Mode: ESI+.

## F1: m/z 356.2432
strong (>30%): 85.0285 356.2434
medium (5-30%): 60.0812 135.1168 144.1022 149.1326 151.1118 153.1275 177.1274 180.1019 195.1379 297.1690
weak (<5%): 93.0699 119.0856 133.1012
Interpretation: [M+H]+ of CAR 12:2;O, C19H33NO5 (rule-based lipid annotation). RT 3.6 min.
Fragment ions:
60.0812 C3H10N+
85.0285 C4H5O2+
93.0699 C7H9+
119.0856 C9H11+
133.1012 C10H13+
135.1168 C10H15+
144.1022 C7H14NO2+
149.1326 C11H17+
151.1118 C10H15O+
153.1275 C10H17O+
177.1274 C12H17O+ (loss of C7H17NO4)
180.1019 C10H14NO2+ (loss of C9H20O3)
195.1379 C12H19O2+ (loss of C7H15NO3)
297.1690 C16H25O5+ (loss of C3H9N)
356.2434 C19H34NO5+ precursor

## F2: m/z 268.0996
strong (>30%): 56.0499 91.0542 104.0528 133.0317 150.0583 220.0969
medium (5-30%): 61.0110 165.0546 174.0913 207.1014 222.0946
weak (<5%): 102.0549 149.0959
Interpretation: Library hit: CSCCC(NC(=O)Cc1ccccc1)C(=O)O; C13H17NO3S; [M+H]+. RT 3.6 min.
Fragment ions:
56.0499 C3H6N+
61.0110 C2H5S+
91.0542 C7H7+ benzyl/tropylium
102.0549 C4H8NO2+ (loss of C9H10OS)
104.0528 C4H10NS+ (loss of C9H8O3)
133.0317 C5H9O2S+ (*C(CCSC)C(=O)O)
150.0583 C5H12NO2S+ (*NC(CCSC)C(=O)O)
174.0913 C11H12NO+ (loss of C2H6O2S)
220.0969 C12H14NO3+ (loss of CH4S)
222.0946 C12H16NOS+ (loss of CH2O2)

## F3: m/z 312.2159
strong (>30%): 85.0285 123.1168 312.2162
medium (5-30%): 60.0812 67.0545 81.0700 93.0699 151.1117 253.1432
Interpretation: Fragments are those of a acylcarnitine. Mass fits CAR 10:2, C17H29NO4, as [M+H]+. RT 3.6 min.
Fragment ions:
60.0812 C3H10N+
67.0545 C5H7+
81.0700 C6H9+
85.0285 C4H5O2+
93.0699 C7H9+
123.1168 C9H15+ (loss of C8H15NO4)
151.1117 C10H15O+ (loss of C7H15NO3)
253.1432 C14H21O4+ (loss of C3H9N)
312.2162 C17H30NO4+ precursor

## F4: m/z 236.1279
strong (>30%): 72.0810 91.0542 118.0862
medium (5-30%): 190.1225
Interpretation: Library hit: CC(C)C(NC(=O)Cc1ccccc1)C(=O)O; C13H17NO3; [M+H]+. RT 3.6 min.
Fragment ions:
72.0810 C4H10N+ valine immonium
91.0542 C7H7+ benzyl/tropylium
118.0862 C5H12NO2+ (*NC(C(=O)O)C(C)C)
190.1225 C12H16NO+ (loss of CH2O2)

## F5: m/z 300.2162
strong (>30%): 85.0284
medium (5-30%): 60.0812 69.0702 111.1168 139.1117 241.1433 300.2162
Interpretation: CAR 9:1, C16H29NO4, [M+H]+; acylcarnitine by its class-specific fragments. The chain is known only by its carbons and double bonds. RT 3.7 min.
Fragment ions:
60.0812 C3H10N+
69.0702 C5H9+
85.0284 C4H5O2+
111.1168 C8H15+ (loss of C8H15NO4)
139.1117 C9H15O+ (loss of C7H15NO3)
241.1433 C13H21O4+ (loss of C3H9N)
300.2162 C16H30NO4+ precursor

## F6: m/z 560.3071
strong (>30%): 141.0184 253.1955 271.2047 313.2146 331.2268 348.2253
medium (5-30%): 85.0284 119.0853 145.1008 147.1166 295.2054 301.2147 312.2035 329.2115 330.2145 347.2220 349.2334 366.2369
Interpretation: Ion C27H46NO11+, likely [M+NH4]+ of C27H42O11; structure open. RT 3.7 min.
Ranked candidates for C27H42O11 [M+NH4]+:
Cortolone-3-glucuronide, CC12CC(OC3OC(C(=O)O)C(O)C(O)C3O)CCC1CCC1C2C(=O)CC2(C)C1CCC2(O)C(O)CO 19%
CC12CCC(OC3OC(C(=O)O)C(O)C(O)C3O)CC1CCC1C2C(=O)CC2(C)C1CCC2(O)C(O)CO 8%
CC(=O)C1CCC2C3CCC4CC(O)(OC5OC(C(=O)O)C(O)C(O)C5O)C(O)(O)CC4(C)C3CCC12C 5%
other 68%
Fragment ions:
85.0284 C4H5O2+
119.0853 C9H11+
141.0184 C6H5O4+
145.1008 C11H13+
147.1166 C11H15+
253.1955 C19H25+
271.2047 C19H27O+
295.2054 C21H27O+
331.2268 C21H31O3+
347.2220 C21H31O4+

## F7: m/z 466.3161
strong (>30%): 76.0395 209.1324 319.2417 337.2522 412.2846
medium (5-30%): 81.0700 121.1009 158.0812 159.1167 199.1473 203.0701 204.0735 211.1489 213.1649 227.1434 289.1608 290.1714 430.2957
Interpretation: Neutral formula C26H43NO6 ([M+H]+); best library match glycocholic acid, SMILES CC(CCC(O)=NCC(=O)O)C1CCC2C3C(O)CC4CC(O)CCC4(C)C3CC(O)C12C. A positional isomer or stereoisomer could give the same spectrum. Belongs to Steroids and steroid derivatives. RT 3.7 min.
Fragment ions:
76.0395 C2H6NO2+
81.0700 C6H9+
121.1009 C9H13+
158.0812 C7H12NO3+ (*C(C)CCC(O)=NCC(=O)O)
159.1167 C12H15+
199.1473 C15H19+
209.1324 C16H17+
211.1489 C16H19+
227.1434 C16H19O+
319.2417 C24H31+ (loss of C2H13NO6)
337.2522 C24H33O+ (loss of C2H11NO5)
412.2846 C26H38NO3+ (loss of 3 H2O)
430.2957 C26H40NO4+ (loss of 2 H2O)

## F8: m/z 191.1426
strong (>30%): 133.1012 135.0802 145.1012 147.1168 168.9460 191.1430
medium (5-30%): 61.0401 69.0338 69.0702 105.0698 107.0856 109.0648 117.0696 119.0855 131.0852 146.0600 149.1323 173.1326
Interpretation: The ion is C13H19O+. RT 3.7 min.
Fragment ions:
69.0338 C4H5O+ (loss of C9H14)
69.0702 C5H9+ (loss of C8H10O)
105.0698 C8H9+ (loss of C5H10O)
107.0856 C8H11+ (loss of C5H8O)
109.0648 C7H9O+ (loss of C6H10)
117.0696 C9H9+ (loss of C4H10O)
119.0855 C9H11+ (loss of C4H8O)
131.0852 C10H11+ (loss of C3H8O)
133.1012 C10H13+ (loss of C3H6O)
135.0802 C9H11O+ (loss of C4H8)
145.1012 C11H13+ (loss of C2H6O)
147.1168 C11H15+ (loss of C2H4O)
149.1323 C11H17+ (loss of C2H2O)
173.1326 C13H17+ (loss of H2O)
191.1430 C13H19O+ precursor

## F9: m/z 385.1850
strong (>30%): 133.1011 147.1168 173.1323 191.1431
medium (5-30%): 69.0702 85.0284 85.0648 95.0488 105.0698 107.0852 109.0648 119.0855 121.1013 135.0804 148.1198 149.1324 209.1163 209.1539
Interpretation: Ion C19H29O8+, likely [M+H]+ of C19H28O8; structure open. RT 3.7 min.
Fragment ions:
69.0702 C5H9+
85.0284 C4H5O2+
85.0648 C5H9O+
95.0488 C6H7O+
105.0698 C8H9+
107.0852 C8H11+
109.0648 C7H9O+
119.0855 C9H11+
121.1013 C9H13+
133.1011 C10H13+
135.0804 C9H11O+
147.1168 C11H15+
149.1324 C11H17+
173.1323 C13H17+
191.1431 C13H19O+ (loss of C6H10O7)
209.1163 C12H17O3+ (loss of C7H12O5)
209.1539 C13H21O2+ (loss of C6H8O6)

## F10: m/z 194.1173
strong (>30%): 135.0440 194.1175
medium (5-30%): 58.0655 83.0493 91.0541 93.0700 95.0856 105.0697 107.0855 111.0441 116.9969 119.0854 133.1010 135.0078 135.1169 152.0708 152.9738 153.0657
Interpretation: The ion is C11H16NO2+. RT 3.7 min.
Fragment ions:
58.0655 C3H8N+ (loss of C8H8O2)
83.0493 C5H7O+ (loss of C6H9NO)
91.0541 C7H7+ (loss of C4H9NO2)
93.0700 C7H9+ (loss of C4H7NO2)
95.0856 C7H11+ (loss of C4H5NO2)
105.0697 C8H9+ (loss of C3H7NO2)
107.0855 C8H11+ (loss of C3H5NO2)
111.0441 C6H7O2+ (loss of C5H9N)
119.0854 C9H11+ (loss of C2H5NO2)
133.1010 C10H13+ (loss of CH3NO2)
135.0440 C8H7O2+ (loss of C3H9N)
135.1169 C10H15+ (loss of CHNO2)
152.0708 C8H10NO2+ (loss of C3H6)
194.1175 C11H16NO2+ precursor

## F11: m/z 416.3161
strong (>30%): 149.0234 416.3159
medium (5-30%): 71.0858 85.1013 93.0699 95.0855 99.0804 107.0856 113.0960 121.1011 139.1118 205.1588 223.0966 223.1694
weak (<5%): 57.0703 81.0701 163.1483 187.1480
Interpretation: The ion is best explained as C26H42NO3+. RT 3.7 min.
Fragment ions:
57.0703 C4H9+
71.0858 C5H11+
81.0701 C6H9+
85.1013 C6H13+
93.0699 C7H9+
95.0855 C7H11+
99.0804 C6H11O+
107.0856 C8H11+
113.0960 C7H13O+
121.1011 C9H13+
139.1118 C9H15O+
149.0234 C8H5O3+
163.1483 C12H19+
187.1480 C14H19+
205.1588 C14H21O+
223.1694 C14H23O2+ (loss of C12H19NO)
416.3159 C26H42NO3+ precursor

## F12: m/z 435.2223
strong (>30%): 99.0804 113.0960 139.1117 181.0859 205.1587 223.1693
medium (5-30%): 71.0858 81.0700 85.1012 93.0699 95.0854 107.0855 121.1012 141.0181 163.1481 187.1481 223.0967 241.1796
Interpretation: Ion C20H35O10+, likely [M+H]+ of C20H34O10; structure open. Likely class: Fatty Acyls. RT 3.7 min.
Fragment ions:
71.0858 C5H11+
81.0700 C6H9+
85.1012 C6H13+
93.0699 C7H9+
95.0854 C7H11+
99.0804 C6H11O+
107.0855 C8H11+
113.0960 C7H13O+
121.1012 C9H13+
139.1117 C9H15O+
141.0181 C6H5O4+
163.1481 C12H19+
181.0859 C10H13O3+
187.1481 C14H19+
205.1587 C14H21O+
223.0967 C12H15O4+
223.1693 C14H23O2+
241.1796 C14H25O3+ (loss of C6H10O7)

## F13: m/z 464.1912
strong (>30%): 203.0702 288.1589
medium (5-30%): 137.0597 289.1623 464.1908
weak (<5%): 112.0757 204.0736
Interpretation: Ion C23H30NO9+, likely [M+H]+ of C23H29NO9; structure open. RT 3.8 min.
Ranked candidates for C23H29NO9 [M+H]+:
COc1cc(C=CC=CC(=O)N2CCCCC2)ccc1OC1OC(C(=O)O)C(O)C(O)C1O (in silico) 21%
COc1ccc(C=CC=CC(=O)N2CCCCC2)cc1OC1OC(C(=O)O)C(O)C(O)C1O (in silico) 3%
other 76%
Fragment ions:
112.0757 C6H10NO+
137.0597 C8H9O2+
203.0702 C12H11O3+
288.1589 C17H22NO3+ (loss of C6H8O6)
464.1908 C23H30NO9+ precursor

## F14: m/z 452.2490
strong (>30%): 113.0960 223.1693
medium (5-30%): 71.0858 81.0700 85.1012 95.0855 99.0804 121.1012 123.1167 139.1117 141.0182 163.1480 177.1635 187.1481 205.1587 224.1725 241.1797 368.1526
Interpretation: Ion C20H38NO10+, likely [M+NH4]+ of C20H34O10; structure open. RT 3.8 min.
Fragment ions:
71.0858 C5H11+
81.0700 C6H9+
85.1012 C6H13+
95.0855 C7H11+
99.0804 C6H11O+
113.0960 C7H13O+
121.1012 C9H13+
123.1167 C9H15+
139.1117 C9H15O+
141.0182 C6H5O4+
163.1480 C12H19+
177.1635 C13H21+
187.1481 C14H19+
205.1587 C14H21O+
223.1693 C14H23O2+
241.1797 C14H25O3+

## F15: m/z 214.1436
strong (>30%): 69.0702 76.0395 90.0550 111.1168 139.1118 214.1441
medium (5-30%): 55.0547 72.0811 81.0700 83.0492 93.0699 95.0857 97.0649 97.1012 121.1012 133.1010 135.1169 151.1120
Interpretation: The ion is C11H20NO3+. Likely class: Carboxylic acids and derivatives. RT 3.8 min.
Fragment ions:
55.0547 C4H7+ (loss of C7H13NO3)
69.0702 C5H9+ (loss of C6H11NO3)
72.0811 C4H10N+ (loss of C7H10O3)
76.0395 C2H6NO2+ (loss of C9H14O)
81.0700 C6H9+ (loss of C5H11NO3)
83.0492 C5H7O+ (loss of C6H13NO2)
90.0550 C3H8NO2+ (loss of C8H12O)
93.0699 C7H9+ (loss of C4H11NO3)
95.0857 C7H11+ (loss of C4H9NO3)
97.0649 C6H9O+ (loss of C5H11NO2)
97.1012 C7H13+ (loss of C4H7NO3)
111.1168 C8H15+ (loss of C3H5NO3)
121.1012 C9H13+ (loss of C2H7NO3)
133.1010 C10H13+ (loss of CH7NO3)
135.1169 C10H15+ (loss of CH5NO3)
139.1118 C9H15O+ (loss of C2H5NO2)
151.1120 C10H15O+ (loss of CH5NO2)
214.1441 C11H20NO3+ precursor

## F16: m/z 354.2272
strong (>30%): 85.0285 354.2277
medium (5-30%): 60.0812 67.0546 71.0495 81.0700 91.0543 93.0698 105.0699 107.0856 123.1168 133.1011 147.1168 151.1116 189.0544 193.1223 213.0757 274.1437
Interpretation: [M+H]+ of CAR 12:3;O, C19H31NO5 (rule-based lipid annotation). RT 3.8 min.
Fragment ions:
60.0812 C3H10N+
67.0546 C5H7+
71.0495 C4H7O+
81.0700 C6H9+
85.0285 C4H5O2+
91.0543 C7H7+
93.0698 C7H9+
105.0699 C8H9+
107.0856 C8H11+
123.1168 C9H15+
133.1011 C10H13+
147.1168 C11H15+
151.1116 C10H15O+
189.0544 C11H9O3+ (loss of C8H23NO2)
193.1223 C12H17O2+ (loss of C7H15NO3)
213.0757 C10H13O5+ (loss of C9H19N)
274.1437 C16H20NO3+ (loss of C3H12O2)
354.2277 C19H32NO5+ precursor

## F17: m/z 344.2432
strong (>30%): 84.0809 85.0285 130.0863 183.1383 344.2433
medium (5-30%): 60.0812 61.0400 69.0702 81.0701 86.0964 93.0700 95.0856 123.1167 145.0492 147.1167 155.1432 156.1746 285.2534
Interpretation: Fragments are those of a acylcarnitine. Mass fits CAR 11:1;O, C18H33NO5, as [M+H]+. RT 3.8 min.
Fragment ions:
60.0812 C3H10N+
69.0702 C5H9+
81.0701 C6H9+
84.0809 C5H10N+
85.0285 C4H5O2+
86.0964 C5H12N+
93.0700 C7H9+
95.0856 C7H11+
123.1167 C9H15+
130.0863 C6H12NO2+
145.0492 C6H9O4+ (loss of C12H25NO)
147.1167 C11H15+ (loss of C7H19NO5)
155.1432 C10H19O+ (loss of C8H15NO4)
156.1746 C10H22N+ (loss of C8H12O5)
183.1383 C11H19O2+ (loss of C7H15NO3)
344.2433 C18H34NO5+ precursor

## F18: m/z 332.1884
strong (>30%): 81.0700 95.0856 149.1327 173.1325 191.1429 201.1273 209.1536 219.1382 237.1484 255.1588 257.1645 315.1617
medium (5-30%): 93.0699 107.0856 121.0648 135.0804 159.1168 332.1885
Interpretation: The ion is C16H30NO4S+. RT 3.8 min.
Fragment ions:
81.0700 C6H9+
93.0699 C7H9+
95.0856 C7H11+
107.0856 C8H11+
121.0648 C8H9O+
135.0804 C9H11O+ (loss of C7H19NO3S)
149.1327 C11H17+ (loss of C5H13NO4S)
159.1168 C12H15+ (loss of C4H15NO4S)
173.1325 C13H17+ (loss of C3H13NO4S)
191.1429 C13H19O+ (loss of C3H11NO3S)
201.1273 C14H17O+ (loss of C2H13NO3S)
209.1536 C13H21O2+ (loss of C3H9NO2S)
219.1382 C14H19O2+ (loss of C2H11NO2S)
237.1484 C14H21O3+ (loss of C2H9NOS)
255.1588 C14H23O4+ (loss of C2H7NS)
315.1617 C16H27O4S+ (loss of NH3)
332.1885 C16H30NO4S+ precursor

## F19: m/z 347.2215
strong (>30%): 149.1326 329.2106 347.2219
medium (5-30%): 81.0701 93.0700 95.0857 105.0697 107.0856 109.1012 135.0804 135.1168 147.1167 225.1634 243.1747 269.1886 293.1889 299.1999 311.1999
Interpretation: The ion is C21H31O4+. Likely class: Steroids and steroid derivatives. RT 3.8 min.
Fragment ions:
81.0701 C6H9+
93.0700 C7H9+
95.0857 C7H11+
105.0697 C8H9+
107.0856 C8H11+
109.1012 C8H13+
135.0804 C9H11O+
135.1168 C10H15+
147.1167 C11H15+
149.1326 C11H17+ (loss of C10H14O4)
225.1634 C17H21+ (loss of C4H10O4)
243.1747 C17H23O+ (loss of C4H8O3)
293.1889 C21H25O+ (loss of 3 H2O)
299.1999 C20H27O2+ (loss of CH4O2)
311.1999 C21H27O2+ (loss of 2 H2O)
329.2106 C21H29O3+ (loss of H2O)
347.2219 C21H31O4+ precursor

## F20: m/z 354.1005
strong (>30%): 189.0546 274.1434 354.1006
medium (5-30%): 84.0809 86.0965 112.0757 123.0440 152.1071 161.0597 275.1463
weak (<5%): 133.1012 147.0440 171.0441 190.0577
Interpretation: Ion C16H20NO6S+, likely [M+H]+ of C16H19NO6S; structure open. RT 3.8 min.
Ranked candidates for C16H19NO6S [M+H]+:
O=C(C=CC=Cc1ccc(OS(=O)(=O)O)c(O)c1)N1CCCCC1 (in silico) 6%
O=C(C=CC=Cc1ccc(O)c(OS(=O)(=O)O)c1)N1CCCCC1 (in silico) 5%
other 89%
Fragment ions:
84.0809 C5H10N+
86.0965 C5H12N+
112.0757 C6H10NO+
123.0440 C7H7O2+
133.1012 C10H13+
147.0440 C9H7O2+
152.1071 C9H14NO+
161.0597 C10H9O2+ (loss of C6H11NO4S)
171.0441 C11H7O2+ (loss of C5H13NO4S)
189.0546 C11H9O3+ (loss of C5H11NO3S)
274.1434 C16H20NO3+ (loss of SO3)
354.1006 C16H20NO6S+ precursor

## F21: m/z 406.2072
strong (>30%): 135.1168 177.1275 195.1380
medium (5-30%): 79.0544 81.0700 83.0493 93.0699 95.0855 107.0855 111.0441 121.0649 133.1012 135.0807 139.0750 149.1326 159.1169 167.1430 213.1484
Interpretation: Level 3: related to the [M+NH4]+ ion of 2-[2-[(Z)-pent-2-enyl]-3-[3,4,5-trihydroxy-6-(hydroxymethyl)oxan-2-yl]oxycyclopentyl]acetic acid, CCC=CCC1C(CC(=O)O)CCC1OC1OC(CO)C(O)C(O)C1O, with +O -H2 (+13.9793 Da). So [M+NH4]+ of C18H28O9. The scaffold is a hypothesis. RT 3.8 min.
Fragment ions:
79.0544 C6H7+
81.0700 C6H9+
83.0493 C5H7O+
93.0699 C7H9+
95.0855 C7H11+
107.0855 C8H11+
111.0441 C6H7O2+
121.0649 C8H9O+
133.1012 C10H13+
135.0807 C9H11O+
135.1168 C10H15+
139.0750 C8H11O2+
149.1326 C11H17+
159.1169 C12H15+
177.1275 C12H17O+
195.1380 C12H19O2+

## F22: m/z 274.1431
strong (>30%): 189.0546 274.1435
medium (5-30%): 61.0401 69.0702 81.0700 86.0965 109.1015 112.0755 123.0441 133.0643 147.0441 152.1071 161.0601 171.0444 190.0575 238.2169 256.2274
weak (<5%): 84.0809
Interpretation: The ion is C16H20NO3+. RT 3.8 min.
Fragment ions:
69.0702 C5H9+
81.0700 C6H9+ (loss of C10H11NO3)
84.0809 C5H10N+ (loss of C11H10O3)
86.0965 C5H12N+ (loss of C11H8O3)
109.1015 C8H13+ (loss of C8H7NO3)
112.0755 C6H10NO+ (loss of C10H10O2)
123.0441 C7H7O2+ (loss of C9H13NO)
133.0643 C9H9O+ (loss of C7H11NO2)
147.0441 C9H7O2+ (loss of C7H13NO)
152.1071 C9H14NO+ (loss of C7H6O2)
161.0601 C10H9O2+ (loss of C6H11NO)
171.0444 C11H7O2+ (loss of C5H13NO)
189.0546 C11H9O3+ (loss of C5H11N)
274.1435 C16H20NO3+ precursor

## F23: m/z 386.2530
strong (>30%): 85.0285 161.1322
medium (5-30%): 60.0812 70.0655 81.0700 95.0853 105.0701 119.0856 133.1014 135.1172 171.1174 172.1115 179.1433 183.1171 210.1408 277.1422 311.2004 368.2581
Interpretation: Level 3: CAR 13:2;O2 | C20H35NO6 | [M+H]+. RT 3.9 min.
Fragment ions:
60.0812 C3H10N+
70.0655 C4H8N+
81.0700 C6H9+
85.0285 C4H5O2+
95.0853 C7H11+
105.0701 C8H9+
119.0856 C9H11+
133.1014 C10H13+
135.1172 C10H15+
161.1322 C12H17+
171.1174 C13H15+
172.1115 C12H14N+
179.1433 C12H19O+
183.1171 C14H15+

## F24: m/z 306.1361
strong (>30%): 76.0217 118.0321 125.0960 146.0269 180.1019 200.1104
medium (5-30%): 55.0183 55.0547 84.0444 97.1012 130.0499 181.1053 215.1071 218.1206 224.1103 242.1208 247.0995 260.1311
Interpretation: Ion C13H24NO5S+, likely [M+H]+ of C13H23NO5S; structure open. Likely class: Carboxylic acids and derivatives. RT 3.9 min.
Fragment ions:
55.0183 C3H3O+
55.0547 C4H7+
76.0217 C2H6NS+
84.0444 C4H6NO+
97.1012 C7H13+
118.0321 C4H8NOS+ (loss of C9H16O4)
125.0960 C8H13O+ (loss of C5H11NO4S)
130.0499 C5H8NO3+ (loss of C8H16O2S)
146.0269 C5H8NO2S+ (loss of C8H16O3)
180.1019 C10H14NO2+ (loss of C3H10O3S)
200.1104 C10H18NOS+ (loss of C3H6O4)
218.1206 C10H20NO2S+ (loss of C3H4O3)
224.1103 C12H18NOS+ (loss of CH6O4)
242.1208 C12H20NO2S+ (loss of CH2O2 + H2O)
247.0995 C11H19O4S+ (loss of C2H5NO)
260.1311 C12H22NO3S+ (loss of CH2O2)

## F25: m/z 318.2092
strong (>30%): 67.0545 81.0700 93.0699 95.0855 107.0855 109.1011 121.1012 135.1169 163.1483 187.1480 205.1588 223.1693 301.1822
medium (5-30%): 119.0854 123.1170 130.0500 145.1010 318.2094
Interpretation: The ion is C16H32NO3S+. RT 3.9 min.
Fragment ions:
67.0545 C5H7+
81.0700 C6H9+
93.0699 C7H9+
95.0855 C7H11+
107.0855 C8H11+
109.1011 C8H13+
119.0854 C9H11+ (loss of C7H21NO3S)
121.1012 C9H13+ (loss of C7H19NO3S)
123.1170 C9H15+ (loss of C7H17NO3S)
135.1169 C10H15+ (loss of C6H17NO3S)
145.1010 C11H13+ (loss of C5H19NO3S)
163.1483 C12H19+ (loss of C4H13NO3S)
187.1480 C14H19+ (loss of C2H13NO3S)
205.1588 C14H21O+ (loss of C2H11NO2S)
223.1693 C14H23O2+ (loss of C2H9NOS)
301.1822 C16H29O3S+ (loss of NH3)
318.2094 C16H32NO3S+ precursor

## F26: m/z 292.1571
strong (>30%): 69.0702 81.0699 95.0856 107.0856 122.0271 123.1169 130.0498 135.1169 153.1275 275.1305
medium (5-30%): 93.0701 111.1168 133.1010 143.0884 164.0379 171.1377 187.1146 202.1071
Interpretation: Ion C13H26NO4S+, likely [M+H]+ of C13H25NO4S; structure open. Likely class: Carboxylic acids and derivatives. RT 3.9 min.
Ranked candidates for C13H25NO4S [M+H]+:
CCCCCCCC(CC(=O)O)SCC(N)C(=O)O (in silico) 17%
other 83%
Fragment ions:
69.0702 C5H9+
81.0699 C6H9+
93.0701 C7H9+ (loss of C6H17NO4S)
95.0856 C7H11+ (loss of C6H15NO4S)
107.0856 C8H11+ (loss of C5H15NO4S)
111.1168 C8H15+ (loss of C5H11NO4S)
122.0271 C3H8NO2S+ (loss of C10H18O2)
123.1169 C9H15+ (loss of C4H11NO4S)
130.0498 C5H8NO3+ (loss of C8H18OS)
133.1010 C10H13+ (loss of C3H13NO4S)
135.1169 C10H15+ (loss of C3H11NO4S)
143.0884 C8H15S+ (loss of C5H11NO4)
153.1275 C10H17O+ (loss of C3H9NO3S)
164.0379 C5H10NO3S+ (loss of C8H16O)
171.1377 C10H19O2+ (loss of C3H7NO2S)
187.1146 C10H19OS+ (loss of C3H7NO3)
202.1071 C9H16NO4+ (loss of C4H10S)
275.1305 C13H23O4S+ (loss of NH3)

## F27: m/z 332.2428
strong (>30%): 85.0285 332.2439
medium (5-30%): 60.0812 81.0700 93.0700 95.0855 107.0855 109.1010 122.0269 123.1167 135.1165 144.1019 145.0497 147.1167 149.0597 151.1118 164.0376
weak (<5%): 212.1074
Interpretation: Level 3: CAR 10:0;O | C17H33NO5 | [M+H]+. The places of the oxygens and of any double bond are not determined. RT 3.9 min.
Fragment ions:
60.0812 C3H10N+
81.0700 C6H9+
85.0285 C4H5O2+
93.0700 C7H9+
95.0855 C7H11+
107.0855 C8H11+
109.1010 C8H13+
123.1167 C9H15+
135.1165 C10H15+ (loss of C7H19NO5)
144.1019 C7H14NO2+ (loss of C10H20O3)
145.0497 C6H9O4+ (loss of C11H25NO)
147.1167 C11H15+ (loss of C6H19NO5)
149.0597 C9H9O2+ (loss of C8H25NO3)
151.1118 C10H15O+ (loss of C7H19NO4)
332.2439 C17H34NO5+ precursor

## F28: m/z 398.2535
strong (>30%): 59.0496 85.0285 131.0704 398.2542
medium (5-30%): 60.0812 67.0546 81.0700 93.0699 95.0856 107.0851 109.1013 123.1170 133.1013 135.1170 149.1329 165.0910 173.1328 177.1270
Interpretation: Lipid: CAR 14:3;O2 (C21H35NO6, [M+H]+). The places of the oxygens and of any double bond are not determined. RT 3.9 min.
Fragment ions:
59.0496 C3H7O+
60.0812 C3H10N+
67.0546 C5H7+
81.0700 C6H9+
85.0285 C4H5O2+
93.0699 C7H9+
95.0856 C7H11+
107.0851 C8H11+
109.1013 C8H13+
123.1170 C9H15+
131.0704 C6H11O3+
133.1013 C10H13+
135.1170 C10H15+
149.1329 C11H17+
165.0910 C10H13O2+
173.1328 C13H17+
177.1270 C12H17O+
398.2542 C21H36NO6+ precursor

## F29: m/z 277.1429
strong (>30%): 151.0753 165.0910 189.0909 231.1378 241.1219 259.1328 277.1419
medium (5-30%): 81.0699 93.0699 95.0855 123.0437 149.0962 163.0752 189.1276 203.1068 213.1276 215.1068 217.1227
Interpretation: The ion is C16H21O4+. RT 3.9 min.
Fragment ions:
81.0699 C6H9+ (loss of C10H12O4)
93.0699 C7H9+ (loss of C9H12O4)
95.0855 C7H11+ (loss of C9H10O4)
123.0437 C7H7O2+ (loss of C9H14O2)
149.0962 C10H13O+ (loss of C6H8O3)
151.0753 C9H11O2+ (loss of C7H10O2)
163.0752 C10H11O2+ (loss of C6H10O2)
165.0910 C10H13O2+ (loss of C6H8O2)
189.0909 C12H13O2+ (loss of C4H8O2)
189.1276 C13H17O+ (loss of C3H4O3)
203.1068 C13H15O2+ (loss of C3H6O2)
213.1276 C15H17O+ (loss of CH2O2 + H2O)
215.1068 C14H15O2+ (loss of C2H6O2)
217.1227 C14H17O2+ (loss of C2H4O2)
231.1378 C15H19O2+ (loss of CH2O2)
241.1219 C16H17O2+ (loss of 2 H2O)
259.1328 C16H19O3+ (loss of H2O)
277.1419 C16H21O4+ precursor

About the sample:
Organism: Homo sapiens
Acquired on: Q Exactive
Method: C18 RP-UHPLC, positive mode, Q Exactive
Material: urine
Title: IIN - Seed Urine Data
Tags: Urine, Diabetes, Human
Repository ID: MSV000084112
